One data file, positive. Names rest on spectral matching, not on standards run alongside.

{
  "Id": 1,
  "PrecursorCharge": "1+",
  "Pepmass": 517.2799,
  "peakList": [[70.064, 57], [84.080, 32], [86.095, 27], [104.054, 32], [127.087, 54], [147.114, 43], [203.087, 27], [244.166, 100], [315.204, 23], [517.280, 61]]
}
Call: C22H41N6O6S+; most likely C22H40N6O6S as [M+H]+. No structure assigned. Class: Polypeptides. Confidence 0.91. RT = 258 s.
Candidates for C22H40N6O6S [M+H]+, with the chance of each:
- CSCCC(NC(=O)C(C)N)C(=O)NC(C)C(=O)N1CCCC1C(=O)NC(CCCCN)C(=O)O (in silico) 16%
- none of these 84%
Peak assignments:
- 70.064 C4H8N+
- 104.054 C4H10NS+
- 127.087 C6H11N2O+
- 147.114 C6H15N2O2+
- 244.166 C11H22N3O3+
- 315.204 C14H27N4O4+
- 517.280 C22H41N6O6S+ (precursor)

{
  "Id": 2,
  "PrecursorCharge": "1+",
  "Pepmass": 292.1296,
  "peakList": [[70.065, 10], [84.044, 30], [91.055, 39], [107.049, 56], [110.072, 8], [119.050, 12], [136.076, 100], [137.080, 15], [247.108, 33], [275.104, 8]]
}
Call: C14H18N3O4+; most likely C14H17N3O4 as [M+H]+. No structure assigned. Class: Carboxylic acids and derivatives. Confidence 0.80. RT = 259 s.
Peak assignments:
- 70.065 C4H8N+
- 84.044 C4H6NO+
- 91.055 C7H7+
- 107.049 C7H7O+ (C7H11N3O3 lost)
- 110.072 C5H8N3+ (C9H10O4 lost)
- 119.050 C8H7O+ (C6H11N3O3 lost)
- 136.076 C8H10NO+ (C6H8N2O3 lost)
- 247.108 C13H15N2O3+ (CH3NO lost)
- 275.104 C14H15N2O4+ (NH3 lost)

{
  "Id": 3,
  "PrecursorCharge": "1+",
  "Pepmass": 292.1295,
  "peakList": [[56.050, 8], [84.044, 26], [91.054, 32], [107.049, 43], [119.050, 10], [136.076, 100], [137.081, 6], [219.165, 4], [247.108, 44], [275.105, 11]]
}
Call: C14H18N3O4+; most likely C14H17N3O4 as [M+H]+. No structure assigned. Class: Carboxylic acids and derivatives. Confidence 0.81. RT = 259 s.
Peak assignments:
- 56.050 C3H6N+
- 84.044 C4H6NO+
- 91.054 C7H7+
- 107.049 C7H7O+ (C7H11N3O3 lost)
- 119.050 C8H7O+ (C6H11N3O3 lost)
- 136.076 C8H10NO+ (C6H8N2O3 lost)
- 247.108 C13H15N2O3+ (CH3NO lost)

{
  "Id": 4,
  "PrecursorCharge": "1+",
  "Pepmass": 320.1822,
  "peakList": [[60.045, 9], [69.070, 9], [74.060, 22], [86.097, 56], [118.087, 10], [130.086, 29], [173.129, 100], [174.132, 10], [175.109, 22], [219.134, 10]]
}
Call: C13H26N3O6+; most likely C13H25N3O6 as [M+H]+. No structure assigned. Confidence 0.96. RT = 260 s.
Peak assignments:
- 60.045 C2H6NO+
- 69.070 C5H9+
- 74.060 C3H8NO+
- 86.097 C5H12N+
- 118.087 C5H12NO2+
- 130.086 C6H12NO2+ (C7H14N2O4 lost)
- 173.129 C8H17N2O2+ (C5H9NO4 lost)
- 175.109 C7H15N2O3+ (C6H11NO3 lost)
- 219.134 C9H19N2O4+ (C4H7NO2 lost)

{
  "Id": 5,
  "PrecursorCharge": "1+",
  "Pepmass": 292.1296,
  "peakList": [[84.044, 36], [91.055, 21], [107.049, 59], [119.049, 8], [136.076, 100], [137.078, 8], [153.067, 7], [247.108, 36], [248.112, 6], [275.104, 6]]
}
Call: C14H18N3O4+; most likely C14H17N3O4 as [M+H]+. No structure assigned. Class: Carboxylic acids and derivatives. Confidence 0.82. RT = 261 s.
Peak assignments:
- 84.044 C4H6NO+
- 91.055 C7H7+
- 107.049 C7H7O+ (C7H11N3O3 lost)
- 119.049 C8H7O+ (C6H11N3O3 lost)
- 136.076 C8H10NO+ (C6H8N2O3 lost)
- 153.067 C7H9N2O2+ (C7H9NO2 lost)
- 247.108 C13H15N2O3+ (CH3NO lost)
- 275.104 C14H15N2O4+ (NH3 lost)

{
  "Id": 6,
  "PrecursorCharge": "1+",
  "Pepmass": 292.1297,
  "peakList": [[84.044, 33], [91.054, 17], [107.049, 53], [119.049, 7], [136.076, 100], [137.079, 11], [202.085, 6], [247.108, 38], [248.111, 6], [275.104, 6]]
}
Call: The ion is C14H18N3O4+. Class: Carboxylic acids and derivatives. Confidence 1.00. RT = 262 s.
Candidates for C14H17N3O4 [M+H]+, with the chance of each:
- NC(=O)CCC1NC(=O)C(Cc2ccc(O)cc2)NC1=O (in silico) 12%
- none of these 88%
Peak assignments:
- 84.044 C4H6NO+
- 91.054 C7H7+
- 107.049 C7H7O+ (C7H11N3O3 lost)
- 119.049 C8H7O+ (C6H11N3O3 lost)
- 136.076 C8H10NO+ (C6H8N2O3 lost)
- 247.108 C13H15N2O3+ (CH3NO lost)
- 275.104 C14H15N2O4+ (NH3 lost)

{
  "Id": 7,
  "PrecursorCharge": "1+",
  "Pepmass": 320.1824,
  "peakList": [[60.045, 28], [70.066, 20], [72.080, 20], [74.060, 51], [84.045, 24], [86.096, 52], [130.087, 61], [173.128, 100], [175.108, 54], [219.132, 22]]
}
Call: C13H26N3O6+; most likely C13H25N3O6 as [M+H]+. No structure assigned. Confidence 0.95. RT = 262 s.
Peak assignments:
- 60.045 C2H6NO+
- 70.066 C4H8N+
- 74.060 C3H8NO+
- 84.045 C4H6NO+
- 86.096 C5H12N+
- 130.087 C6H12NO2+ (C7H14N2O4 lost)
- 173.128 C8H17N2O2+ (C5H9NO4 lost)
- 175.108 C7H15N2O3+ (C6H11NO3 lost)

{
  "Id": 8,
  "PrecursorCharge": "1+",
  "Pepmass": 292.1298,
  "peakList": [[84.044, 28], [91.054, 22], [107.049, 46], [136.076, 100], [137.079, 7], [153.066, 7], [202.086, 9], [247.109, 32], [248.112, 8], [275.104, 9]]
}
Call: The ion is C14H18N3O4+. Class: Carboxylic acids and derivatives. Confidence 1.00. RT = 262 s.
Candidates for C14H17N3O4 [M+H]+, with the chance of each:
- NC(=O)CCC1NC(=O)C(Cc2ccc(O)cc2)NC1=O (in silico) 12%
- none of these 88%
Peak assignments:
- 84.044 C4H6NO+
- 91.054 C7H7+
- 107.049 C7H7O+ (C7H11N3O3 lost)
- 136.076 C8H10NO+ (C6H8N2O3 lost)
- 153.066 C7H9N2O2+ (C7H9NO2 lost)
- 202.086 C12H12NO2+ (C2H6N2O2 lost)
- 247.109 C13H15N2O3+ (CH3NO lost)
- 275.104 C14H15N2O4+ (NH3 lost)

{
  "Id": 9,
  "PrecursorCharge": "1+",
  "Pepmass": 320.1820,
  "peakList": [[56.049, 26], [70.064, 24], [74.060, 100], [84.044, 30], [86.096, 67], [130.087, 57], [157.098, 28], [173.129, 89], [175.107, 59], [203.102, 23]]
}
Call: C13H26N3O6+; most likely C13H25N3O6 as [M+H]+. No structure assigned. Confidence 0.96. RT = 262 s.
Peak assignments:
- 56.049 C3H6N+
- 74.060 C3H8NO+
- 84.044 C4H6NO+
- 86.096 C5H12N+
- 130.087 C6H12NO2+ (C7H14N2O4 lost)
- 157.098 C7H13N2O2+ (C6H13NO4 lost)
- 173.129 C8H17N2O2+ (C5H9NO4 lost)
- 175.107 C7H15N2O3+ (C6H11NO3 lost)
- 203.102 C8H15N2O4+ (C5H11NO2 lost)

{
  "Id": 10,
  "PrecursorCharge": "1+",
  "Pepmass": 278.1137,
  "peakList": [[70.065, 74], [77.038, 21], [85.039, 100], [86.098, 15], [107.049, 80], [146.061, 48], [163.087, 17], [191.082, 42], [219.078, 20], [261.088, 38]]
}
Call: C13H16N3O4+; most likely C13H15N3O4 as [M+H]+. No structure assigned. Confidence 0.81. RT = 265 s.
Candidates, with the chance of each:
- NC(=O)CC1NC(=O)C(Cc2ccc(O)cc2)NC1=O as [M+H]+ (in silico) 15%
- CC(=O)N1CC(=O)NC(=Cc2ccc(O)cc2)C1=O as [M+NH4]+ 6%
- none of these 79%
Peak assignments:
- 70.065 C4H8N+
- 77.038 C6H5+
- 85.039 C3H5N2O+ (C10H11NO3 lost)
- 86.098 C5H12N+ (C8H4N2O4 lost)
- 107.049 C7H7O+ (C6H9N3O3 lost)
- 146.061 C9H8NO+ (C4H8N2O3 lost)
- 163.087 C9H11N2O+ (C4H5NO3 lost)
- 191.082 C10H11N2O2+ (C3H5NO2 lost)
- 261.088 C13H13N2O4+ (NH3 lost)

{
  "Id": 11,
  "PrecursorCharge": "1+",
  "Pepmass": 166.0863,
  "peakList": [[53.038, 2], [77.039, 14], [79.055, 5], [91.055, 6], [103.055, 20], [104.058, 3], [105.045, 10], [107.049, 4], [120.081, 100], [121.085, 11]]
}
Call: Neutral formula C9H11NO2 ([M+H]+); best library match Phenylalanine, SMILES c1ccccc1CC(N)C(=O)O. Compound class: Organic acids and derivatives > Carboxylic acids and derivatives. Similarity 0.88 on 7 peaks. RT = 265 s.
Peak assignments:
- 77.039 C6H5+ phenyl
- 79.055 C6H7+ (C3H5NO2 lost)
- 91.055 C7H7+ benzyl/tropylium
- 103.055 C8H7+ (CH5NO2 lost)
- 107.049 C7H7O+ (C2H5NO lost)
- 120.081 C8H10N+ phenylalanine immonium

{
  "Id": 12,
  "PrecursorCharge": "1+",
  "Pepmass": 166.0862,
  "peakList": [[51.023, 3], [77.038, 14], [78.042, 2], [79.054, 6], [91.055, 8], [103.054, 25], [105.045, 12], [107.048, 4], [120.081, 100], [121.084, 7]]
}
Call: Putatively Phenylalanine (C9H11NO2, [M+H]+): NC(Cc1ccccc1)C(=O)O. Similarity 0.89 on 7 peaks. RT = 266 s.
Peak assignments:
- 77.038 C6H5+ phenyl
- 79.054 C6H7+ (C3H5NO2 lost)
- 91.055 C7H7+ benzyl/tropylium
- 103.054 C8H7+ (CH5NO2 lost)
- 120.081 C8H10N+ phenylalanine immonium

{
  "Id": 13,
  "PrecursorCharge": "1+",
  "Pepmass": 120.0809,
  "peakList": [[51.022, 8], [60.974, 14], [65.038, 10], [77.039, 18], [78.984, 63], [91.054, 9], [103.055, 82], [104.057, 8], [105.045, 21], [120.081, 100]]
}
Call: The ion is C8H10N+. May be an in-source fragment. Confidence 1.00. RT = 267 s.
Peak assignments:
- 51.022 C4H3+ (C4H7N lost)
- 65.038 C5H5+ (C3H5N lost)
- 77.039 C6H5+ (C2H5N lost)
- 91.054 C7H7+ (CH3N lost)
- 103.055 C8H7+ (NH3 lost)
- 120.081 C8H10N+ (precursor)

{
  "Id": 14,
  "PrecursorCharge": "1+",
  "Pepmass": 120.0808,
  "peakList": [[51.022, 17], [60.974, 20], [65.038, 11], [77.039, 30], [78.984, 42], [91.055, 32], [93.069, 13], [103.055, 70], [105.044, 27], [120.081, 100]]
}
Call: The ion is C8H10N+. May be an in-source fragment. Confidence 1.00. RT = 267 s.
Peak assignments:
- 51.022 C4H3+ (C4H7N lost)
- 65.038 C5H5+ (C3H5N lost)
- 77.039 C6H5+ (C2H5N lost)
- 91.055 C7H7+ (CH3N lost)
- 103.055 C8H7+ (NH3 lost)
- 120.081 C8H10N+ (precursor)

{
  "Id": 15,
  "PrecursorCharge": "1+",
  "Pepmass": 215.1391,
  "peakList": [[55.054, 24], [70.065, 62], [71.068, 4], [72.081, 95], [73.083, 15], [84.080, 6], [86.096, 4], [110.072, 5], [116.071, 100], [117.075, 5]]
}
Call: Level 2: Valylproline | C10H18N2O3 | [M+H]+ | C1(C(=O)O)CCCN1C(=O)C(N)C(C)C. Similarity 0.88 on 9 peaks. RT = 270 s.
Peak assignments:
- 55.054 C4H7+ (C6H12N2O3 lost)
- 70.065 C4H8N+ pyrrolinium (proline/pyrrolidine immonium)
- 72.081 C4H10N+ valine immonium
- 84.080 C5H10N+ (C5H9NO3 lost)
- 86.096 C5H12N+ (C5H7NO3 lost)
- 116.071 C5H10NO2+ (C5H9NO lost)

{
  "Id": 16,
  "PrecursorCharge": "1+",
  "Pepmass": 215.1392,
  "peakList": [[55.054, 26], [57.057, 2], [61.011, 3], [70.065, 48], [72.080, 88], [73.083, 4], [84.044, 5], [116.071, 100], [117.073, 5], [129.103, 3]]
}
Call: Putatively Valylproline (C10H18N2O3, [M+H]+): CC(C)C(N)C(=O)N1CCCC1C(=O)O. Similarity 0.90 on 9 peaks. RT = 270 s.
Peak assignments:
- 55.054 C4H7+ (C6H12N2O3 lost)
- 70.065 C4H8N+ pyrrolinium (proline/pyrrolidine immonium)
- 72.080 C4H10N+ valine immonium
- 84.044 C4H6NO+ (C6H13NO2 lost)
- 116.071 C5H10NO2+ (C5H9NO lost)
- 129.103 C6H13N2O+ (C4H6O2 lost)

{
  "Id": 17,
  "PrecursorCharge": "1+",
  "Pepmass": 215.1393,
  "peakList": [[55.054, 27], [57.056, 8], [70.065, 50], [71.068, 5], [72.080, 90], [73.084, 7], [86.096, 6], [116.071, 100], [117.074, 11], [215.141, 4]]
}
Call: [M+H]+ of Valylproline (C10H18N2O3); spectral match. CC(C)C(N)C(=O)N1CCCC1C(=O)O. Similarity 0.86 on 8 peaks. RT = 271 s.
Peak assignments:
- 55.054 C4H7+ (C6H12N2O3 lost)
- 70.065 C4H8N+ pyrrolinium (proline/pyrrolidine immonium)
- 72.080 C4H10N+ valine immonium
- 86.096 C5H12N+ (C5H7NO3 lost)
- 116.071 C5H10NO2+ (C5H9NO lost)
- 215.141 C10H19N2O3+ (precursor)

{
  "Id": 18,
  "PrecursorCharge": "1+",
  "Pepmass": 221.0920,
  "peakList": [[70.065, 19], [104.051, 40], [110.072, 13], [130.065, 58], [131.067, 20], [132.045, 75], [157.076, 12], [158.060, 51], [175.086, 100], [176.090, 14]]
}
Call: C11H13N2O3+; most likely C11H12N2O3 as [M+H]+. No structure assigned. Class: Indoles and derivatives. Confidence 0.93. RT = 272 s.
Candidates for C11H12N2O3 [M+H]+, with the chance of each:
- Oxindolylalanine, NC(CC1C(=O)Nc2ccccc21)C(=O)O 20%
- 2-amino-3-(3-hydroxyindol-3-yl)propanoic acid, NC(CC1(O)C=Nc2ccccc21)C(=O)O 5%
- 2-(3-amino-2-oxo-3,4-dihydro-1H-quinolin-4-yl)acetic acid, NC1C(=O)Nc2ccccc2C1CC(=O)O 4%
- NC1CC2(O)C(O)c3ccccc3N2C1=O (in silico) 3%
- none of these 68%
Peak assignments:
- 70.065 C4H8N+ (C7H5NO3 lost)
- 130.065 C9H8N+ (C2H5NO3 lost)
- 132.045 C8H6NO+ (C3H7NO2 lost)
- 157.076 C10H9N2+ (CH2O2 + H2O lost)
- 158.060 C10H8NO+ (CH5NO2 lost)
- 175.086 C10H11N2O+ (CH2O2 lost)

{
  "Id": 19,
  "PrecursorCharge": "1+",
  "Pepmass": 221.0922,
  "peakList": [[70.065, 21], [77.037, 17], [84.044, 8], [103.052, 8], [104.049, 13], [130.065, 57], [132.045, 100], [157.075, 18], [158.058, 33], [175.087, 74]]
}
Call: C11H13N2O3+; most likely C11H12N2O3 as [M+H]+. No structure assigned. Class: Indoles and derivatives. Confidence 0.95. RT = 273 s.
Candidates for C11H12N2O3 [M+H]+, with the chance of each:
- Oxindolylalanine, NC(CC1C(=O)Nc2ccccc21)C(=O)O 21%
- 2-amino-3-(3-hydroxyindol-3-yl)propanoic acid, NC(CC1(O)C=Nc2ccccc21)C(=O)O 5%
- 2-(3-amino-2-oxo-3,4-dihydro-1H-quinolin-4-yl)acetic acid, NC1C(=O)Nc2ccccc2C1CC(=O)O 4%
- NC1CC2(O)C(O)c3ccccc3N2C1=O (in silico) 3%
- none of these 67%
Peak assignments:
- 70.065 C4H8N+ (C7H5NO3 lost)
- 84.044 C4H6NO+ (C7H7NO2 lost)
- 104.049 C7H6N+ (C4H7NO3 lost)
- 130.065 C9H8N+ (C2H5NO3 lost)
- 132.045 C8H6NO+ (C3H7NO2 lost)
- 175.087 C10H11N2O+ (CH2O2 lost)

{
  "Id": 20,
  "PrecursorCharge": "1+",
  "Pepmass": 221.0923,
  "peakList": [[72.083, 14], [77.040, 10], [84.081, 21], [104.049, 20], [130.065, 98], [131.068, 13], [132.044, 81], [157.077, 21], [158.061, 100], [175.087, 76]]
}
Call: C11H13N2O3+; most likely C11H12N2O3 as [M+H]+. No structure assigned. Confidence 0.95. RT = 273 s.
Candidates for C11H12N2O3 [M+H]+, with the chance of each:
- Oxindolylalanine, NC(CC1C(=O)Nc2ccccc21)C(=O)O 21%
- 2-amino-3-(3-hydroxyindol-3-yl)propanoic acid, NC(CC1(O)C=Nc2ccccc21)C(=O)O 5%
- 2-(3-amino-2-oxo-3,4-dihydro-1H-quinolin-4-yl)acetic acid, NC1C(=O)Nc2ccccc2C1CC(=O)O 4%
- NC1CC2(O)C(O)c3ccccc3N2C1=O (in silico) 3%
- none of these 67%
Peak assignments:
- 84.081 C5H10N+ (C6H3NO3 lost)
- 104.049 C7H6N+ (C4H7NO3 lost)
- 130.065 C9H8N+ (C2H5NO3 lost)
- 132.044 C8H6NO+ (C3H7NO2 lost)
- 157.077 C10H9N2+ (CH2O2 + H2O lost)
- 158.061 C10H8NO+ (CH5NO2 lost)
- 175.087 C10H11N2O+ (CH2O2 lost)

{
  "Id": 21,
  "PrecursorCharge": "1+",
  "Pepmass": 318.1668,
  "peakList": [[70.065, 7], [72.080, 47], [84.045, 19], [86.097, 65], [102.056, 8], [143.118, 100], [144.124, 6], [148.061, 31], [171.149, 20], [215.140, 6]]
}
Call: C13H24N3O6+; most likely C13H23N3O6 as [M+H]+. No structure assigned. Class: Polypeptides. Confidence 0.97. RT = 273 s.
Candidates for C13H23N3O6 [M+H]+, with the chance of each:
- Gly-Ile-Glu, CCC(C)C(NC(=O)CN)C(=O)NC(CCC(=O)O)C(=O)O 44%
- none of these 56%
Peak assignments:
- 70.065 C4H8N+
- 72.080 C4H10N+
- 84.045 C4H6NO+
- 86.097 C5H12N+
- 102.056 C4H8NO2+
- 143.118 C7H15N2O+ (C6H9NO5 lost)
- 148.061 C5H10NO4+ (C8H14N2O2 lost)
- 171.149 C9H19N2O+ (C4H5NO5 lost)
- 215.140 C10H19N2O3+ (C3H5NO3 lost)

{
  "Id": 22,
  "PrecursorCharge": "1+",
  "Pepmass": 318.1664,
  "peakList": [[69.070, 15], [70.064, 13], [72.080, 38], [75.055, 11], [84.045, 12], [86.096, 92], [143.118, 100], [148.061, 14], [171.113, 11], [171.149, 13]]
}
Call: C13H24N3O6+; most likely C13H23N3O6 as [M+H]+. No structure assigned. Confidence 0.98. RT = 274 s.
Candidates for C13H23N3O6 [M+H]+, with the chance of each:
- Gly-Ile-Glu, CCC(C)C(NC(=O)CN)C(=O)NC(CCC(=O)O)C(=O)O 44%
- none of these 56%
Peak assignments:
- 69.070 C5H9+
- 72.080 C4H10N+
- 75.055 C2H7N2O+
- 84.045 C4H6NO+
- 86.096 C5H12N+
- 143.118 C7H15N2O+ (C6H9NO5 lost)
- 148.061 C5H10NO4+ (C8H14N2O2 lost)
- 171.113 C8H15N2O2+ (C5H9NO4 lost)
- 171.149 C9H19N2O+ (C4H5NO5 lost)

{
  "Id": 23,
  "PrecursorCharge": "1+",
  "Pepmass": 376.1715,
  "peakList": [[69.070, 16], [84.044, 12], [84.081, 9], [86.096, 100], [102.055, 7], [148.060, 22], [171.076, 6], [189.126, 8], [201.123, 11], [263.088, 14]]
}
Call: C15H26N3O8+; most likely C15H25N3O8 as [M+H]+. No structure assigned. Confidence 0.96. RT = 274 s.
Candidates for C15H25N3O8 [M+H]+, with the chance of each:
- Ile-Asp-Glu, CCC(C)C(N)C(=O)NC(CC(=O)O)C(=O)NC(CCC(=O)O)C(=O)O 23%
- Leu-Asp-Glu, CC(C)CC(N)C(=O)NC(CC(=O)O)C(=O)NC(CCC(=O)O)C(=O)O 4%
- none of these 73%
Peak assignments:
- 69.070 C5H9+
- 84.044 C4H6NO+
- 84.081 C5H10N+
- 86.096 C5H12N+
- 102.055 C4H8NO2+
- 148.060 C5H10NO4+
- 201.123 C9H17N2O3+ (C6H9NO5 lost)
- 263.088 C9H15N2O7+ (C6H11NO lost)

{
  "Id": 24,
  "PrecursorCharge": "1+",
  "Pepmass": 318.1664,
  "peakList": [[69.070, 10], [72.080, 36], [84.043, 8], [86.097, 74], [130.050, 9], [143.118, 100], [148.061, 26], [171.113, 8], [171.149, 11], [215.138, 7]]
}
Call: C13H24N3O6+; most likely C13H23N3O6 as [M+H]+. No structure assigned. Confidence 0.98. RT = 274 s.
Candidates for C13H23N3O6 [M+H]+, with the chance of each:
- Gly-Ile-Glu, CCC(C)C(NC(=O)CN)C(=O)NC(CCC(=O)O)C(=O)O 44%
- none of these 56%
Peak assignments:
- 69.070 C5H9+
- 72.080 C4H10N+
- 86.097 C5H12N+
- 130.050 C5H8NO3+ (C8H16N2O3 lost)
- 143.118 C7H15N2O+ (C6H9NO5 lost)
- 148.061 C5H10NO4+ (C8H14N2O2 lost)
- 171.113 C8H15N2O2+ (C5H9NO4 lost)
- 171.149 C9H19N2O+ (C4H5NO5 lost)

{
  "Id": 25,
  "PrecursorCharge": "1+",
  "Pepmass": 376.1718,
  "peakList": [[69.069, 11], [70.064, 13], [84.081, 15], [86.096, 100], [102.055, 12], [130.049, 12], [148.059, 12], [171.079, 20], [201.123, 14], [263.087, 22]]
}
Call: C15H26N3O8+; most likely C15H25N3O8 as [M+H]+. No structure assigned. Confidence 0.94. RT = 275 s.
Candidates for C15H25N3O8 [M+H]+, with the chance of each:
- Ile-Asp-Glu, CCC(C)C(N)C(=O)NC(CC(=O)O)C(=O)NC(CCC(=O)O)C(=O)O 23%
- Leu-Asp-Glu, CC(C)CC(N)C(=O)NC(CC(=O)O)C(=O)NC(CCC(=O)O)C(=O)O 4%
- none of these 73%
Peak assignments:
- 69.069 C5H9+
- 84.081 C5H10N+
- 86.096 C5H12N+
- 102.055 C4H8NO2+
- 130.049 C5H8NO3+
- 171.079 C10H9N3+•
- 263.087 C9H15N2O7+ (C6H11NO lost)

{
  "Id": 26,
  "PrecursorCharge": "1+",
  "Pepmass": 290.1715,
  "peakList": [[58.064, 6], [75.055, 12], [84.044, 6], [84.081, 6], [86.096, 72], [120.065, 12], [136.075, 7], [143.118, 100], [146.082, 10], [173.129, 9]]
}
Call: C12H24N3O5+; most likely C12H23N3O5 as [M+H]+. No structure assigned. Confidence 0.94. RT = 275 s.
Candidates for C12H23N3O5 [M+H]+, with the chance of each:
- Gly-Ile-Thr, CCC(C)C(NC(=O)CN)C(=O)NC(C(=O)O)C(C)O 23%
- Gly-Leu-Thr, CC(C)CC(NC(=O)CN)C(=O)NC(C(=O)O)C(C)O 5%
- none of these 72%
Peak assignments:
- 58.064 C3H8N+
- 75.055 C2H7N2O+
- 84.044 C4H6NO+
- 84.081 C5H10N+
- 86.096 C5H12N+
- 120.065 C4H10NO3+ (C8H14N2O2 lost)
- 136.075 C8H10NO+ (C4H14N2O4 lost)
- 143.118 C7H15N2O+ (C5H9NO4 lost)
- 173.129 C8H17N2O2+ (C4H7NO3 lost)

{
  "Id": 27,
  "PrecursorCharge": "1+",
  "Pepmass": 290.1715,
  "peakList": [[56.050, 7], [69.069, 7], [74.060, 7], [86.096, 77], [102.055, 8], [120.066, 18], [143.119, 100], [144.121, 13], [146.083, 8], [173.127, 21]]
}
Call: C12H24N3O5+; most likely C12H23N3O5 as [M+H]+. No structure assigned. Confidence 0.95. RT = 275 s.
Candidates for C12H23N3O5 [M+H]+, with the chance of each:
- Gly-Ile-Thr, CCC(C)C(NC(=O)CN)C(=O)NC(C(=O)O)C(C)O 23%
- Gly-Leu-Thr, CC(C)CC(NC(=O)CN)C(=O)NC(C(=O)O)C(C)O 5%
- none of these 72%
Peak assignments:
- 56.050 C3H6N+
- 69.069 C5H9+
- 74.060 C3H8NO+
- 86.096 C5H12N+
- 102.055 C4H8NO2+ (C8H16N2O3 lost)
- 120.066 C4H10NO3+ (C8H14N2O2 lost)
- 143.119 C7H15N2O+ (C5H9NO4 lost)

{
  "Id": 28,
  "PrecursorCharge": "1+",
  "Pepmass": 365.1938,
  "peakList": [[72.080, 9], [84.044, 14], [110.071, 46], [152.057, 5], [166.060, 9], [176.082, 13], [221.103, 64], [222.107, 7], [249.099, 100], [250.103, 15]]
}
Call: C16H25N6O4+; most likely C16H24N6O4 as [M+H]+. No structure assigned. Confidence 0.75. RT = 276 s.
Candidates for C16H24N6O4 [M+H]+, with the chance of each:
- CC(C)C(NC(=O)C(Cc1cnc[nH]1)NC(=O)C1CCC(=O)N1)C(N)=O 27%
- none of these 73%
Peak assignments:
- 72.080 C4H10N+
- 84.044 C4H6NO+
- 110.071 C5H8N3+
- 152.057 C5H6N5O+
- 176.082 C9H10N3O+ (C7H15N3O3 lost)
- 221.103 C10H13N4O2+ (C6H12N2O2 lost)
- 249.099 C11H13N4O3+ (C5H12N2O lost)

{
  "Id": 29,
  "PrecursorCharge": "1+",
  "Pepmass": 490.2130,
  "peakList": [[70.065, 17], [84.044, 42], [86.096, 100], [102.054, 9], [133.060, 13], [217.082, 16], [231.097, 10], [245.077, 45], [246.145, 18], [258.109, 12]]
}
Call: C19H32N5O10+; most likely C19H31N5O10 as [M+H]+. No structure assigned. Class: Polypeptides. Confidence 0.94. RT = 278 s.
Peak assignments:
- 70.065 C4H8N+
- 84.044 C4H6NO+
- 86.096 C5H12N+
- 133.060 C4H9N2O3+
- 217.082 C8H13N2O5+
- 245.077 C9H13N2O6+
- 246.145 C10H20N3O4+
- 258.109 C10H16N3O5+

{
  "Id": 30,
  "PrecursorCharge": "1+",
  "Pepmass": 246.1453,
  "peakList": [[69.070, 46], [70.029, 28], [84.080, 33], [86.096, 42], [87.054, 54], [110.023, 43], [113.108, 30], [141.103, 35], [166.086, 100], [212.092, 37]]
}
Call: C10H20N3O4+; most likely C10H19N3O4 as [M+H]+. No structure assigned. Class: Carboxylic acids and derivatives. Confidence 0.93. RT = 278 s.
Peak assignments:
- 69.070 C5H9+ (C5H11N3O4 lost)
- 70.029 C3H4NO+ (C7H16N2O3 lost)
- 84.080 C5H10N+ (C5H10N2O4 lost)
- 86.096 C5H12N+ (C5H8N2O4 lost)
- 87.054 C3H7N2O+ (C7H13NO3 lost)
- 110.023 C5H4NO2+ (C5H16N2O2 lost)
- 113.108 C6H13N2+ (C4H7NO4 lost)
- 166.086 C9H12NO2+ (CH8N2O2 lost)

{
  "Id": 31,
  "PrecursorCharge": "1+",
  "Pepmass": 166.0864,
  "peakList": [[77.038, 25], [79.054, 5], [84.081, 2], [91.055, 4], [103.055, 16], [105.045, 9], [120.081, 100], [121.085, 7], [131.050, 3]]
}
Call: The ion is C9H12NO2+. Class: Carboxylic acids and derivatives. Confidence 1.00. RT = 278 s.
Peak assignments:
- 77.038 C6H5+ (C3H7NO2 lost)
- 79.054 C6H7+ (C3H5NO2 lost)
- 103.055 C8H7+ (CH5NO2 lost)
- 120.081 C8H10N+ (CH2O2 lost)

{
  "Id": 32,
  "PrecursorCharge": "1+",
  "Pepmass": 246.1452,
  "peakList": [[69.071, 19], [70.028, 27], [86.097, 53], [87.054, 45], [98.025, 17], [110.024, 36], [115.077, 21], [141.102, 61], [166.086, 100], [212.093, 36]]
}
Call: C10H20N3O4+; most likely C10H19N3O4 as [M+H]+. No structure assigned. Class: Carboxylic acids and derivatives. Confidence 0.94. RT = 279 s.
Candidates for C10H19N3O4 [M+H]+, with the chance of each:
- Asparaginyl-Isoleucine, CCC(C)C(NC(=O)C(N)CC(N)=O)C(=O)O 8%
- Asn-Leu, CC(C)CC(NC(=O)C(N)CC(N)=O)C(=O)O 6%
- none of these 86%
Peak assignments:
- 69.071 C5H9+ (C5H11N3O4 lost)
- 86.097 C5H12N+ (C5H8N2O4 lost)
- 87.054 C3H7N2O+ (C7H13NO3 lost)
- 98.025 C4H4NO2+ (C6H16N2O2 lost)
- 110.024 C5H4NO2+ (C5H16N2O2 lost)
- 141.102 C7H13N2O+ (C3H7NO3 lost)
- 166.086 C9H12NO2+ (CH8N2O2 lost)

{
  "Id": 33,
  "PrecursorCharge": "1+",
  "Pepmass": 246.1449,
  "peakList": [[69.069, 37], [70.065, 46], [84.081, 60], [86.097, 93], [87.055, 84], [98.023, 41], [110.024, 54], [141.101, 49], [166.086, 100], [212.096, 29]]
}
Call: C10H20N3O4+; most likely C10H19N3O4 as [M+H]+. No structure assigned. Class: Carboxylic acids and derivatives. Confidence 0.95. RT = 279 s.
Candidates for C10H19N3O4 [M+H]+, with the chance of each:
- Asparaginyl-Isoleucine, CCC(C)C(NC(=O)C(N)CC(N)=O)C(=O)O 8%
- Asn-Leu, CC(C)CC(NC(=O)C(N)CC(N)=O)C(=O)O 6%
- none of these 86%
Peak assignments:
- 69.069 C5H9+ (C5H11N3O4 lost)
- 70.065 C4H8N+ (C6H12N2O4 lost)
- 84.081 C5H10N+ (C5H10N2O4 lost)
- 86.097 C5H12N+ (C5H8N2O4 lost)
- 87.055 C3H7N2O+ (C7H13NO3 lost)
- 98.023 C4H4NO2+ (C6H16N2O2 lost)
- 110.024 C5H4NO2+ (C5H16N2O2 lost)
- 166.086 C9H12NO2+ (CH8N2O2 lost)

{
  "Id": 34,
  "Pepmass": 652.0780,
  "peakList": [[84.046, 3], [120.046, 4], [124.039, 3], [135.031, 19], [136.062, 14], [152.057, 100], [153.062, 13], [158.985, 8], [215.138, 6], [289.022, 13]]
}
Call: Unassigned. RT = 279 s

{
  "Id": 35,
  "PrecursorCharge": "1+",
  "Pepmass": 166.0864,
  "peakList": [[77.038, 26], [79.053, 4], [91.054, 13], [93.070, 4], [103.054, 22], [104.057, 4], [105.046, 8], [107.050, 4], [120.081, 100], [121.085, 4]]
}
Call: [M+H]+, C9H11NO2, C(=O)(O)C(N)Cc1ccccc1, Phenylalanine [level 2]. Class: Organic acids and derivatives / Carboxylic acids and derivatives. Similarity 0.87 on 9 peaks. Possibly an in-source product of scan 30. RT = 280 s.
Peak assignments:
- 77.038 C6H5+ phenyl
- 91.054 C7H7+ benzyl/tropylium
- 93.070 C7H9+ (C2H3NO2 lost)
- 103.054 C8H7+ (CH5NO2 lost)
- 107.050 C7H7O+ (C2H5NO lost)
- 120.081 C8H10N+ phenylalanine immonium

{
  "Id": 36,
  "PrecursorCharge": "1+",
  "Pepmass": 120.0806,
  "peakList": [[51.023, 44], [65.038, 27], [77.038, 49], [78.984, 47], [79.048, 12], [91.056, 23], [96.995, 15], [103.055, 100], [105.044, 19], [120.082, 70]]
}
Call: The ion is C8H10N+. May be an in-source fragment. Confidence 1.00. RT = 280 s.
Peak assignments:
- 51.023 C4H3+ (C4H7N lost)
- 65.038 C5H5+ (C3H5N lost)
- 77.038 C6H5+ (C2H5N lost)
- 103.055 C8H7+ (NH3 lost)
- 120.082 C8H10N+ (precursor)

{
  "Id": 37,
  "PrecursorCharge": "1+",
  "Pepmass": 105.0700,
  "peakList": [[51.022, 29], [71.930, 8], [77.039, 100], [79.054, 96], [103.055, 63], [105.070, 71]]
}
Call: The ion is C8H9+. Confidence 1.00. RT = 281 s.
Peak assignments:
- 77.039 C6H5+ (C2H4 lost)
- 79.054 C6H7+ (C2H2 lost)
- 105.070 C8H9+ (precursor)

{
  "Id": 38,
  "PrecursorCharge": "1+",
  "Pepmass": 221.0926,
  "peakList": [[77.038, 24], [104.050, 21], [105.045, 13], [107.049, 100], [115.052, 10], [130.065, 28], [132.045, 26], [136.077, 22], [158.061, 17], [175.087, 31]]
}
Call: C11H13N2O3+; most likely C11H12N2O3 as [M+H]+. No structure assigned. Confidence 0.95. RT = 282 s.
Candidates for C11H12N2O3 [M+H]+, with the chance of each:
- Oxindolylalanine, NC(CC1C(=O)Nc2ccccc21)C(=O)O 20%
- O=C1CNC(=O)C(Cc2ccc(O)cc2)N1 3%
- none of these 77%
Peak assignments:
- 77.038 C6H5+ (C5H8N2O3 lost)
- 104.050 C7H6N+ (C4H7NO3 lost)
- 105.045 C6H5N2+ (C5H8O3 lost)
- 107.049 C7H7O+ (C4H6N2O2 lost)
- 130.065 C9H8N+ (C2H5NO3 lost)
- 132.045 C8H6NO+ (C3H7NO2 lost)
- 136.077 C8H10NO+ (C3H3NO2 lost)
- 175.087 C10H11N2O+ (CH2O2 lost)

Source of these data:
Sample origin: Pseudomonas aeruginosa
Mass spectrometer: timsTOF Pro
Medium: LB medium
Material: bacterial cell pellet
Extract: methanol
Method: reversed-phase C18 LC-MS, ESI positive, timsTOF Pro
Time: grown to OD600 about 2
Strain: isolate CH4528
Project: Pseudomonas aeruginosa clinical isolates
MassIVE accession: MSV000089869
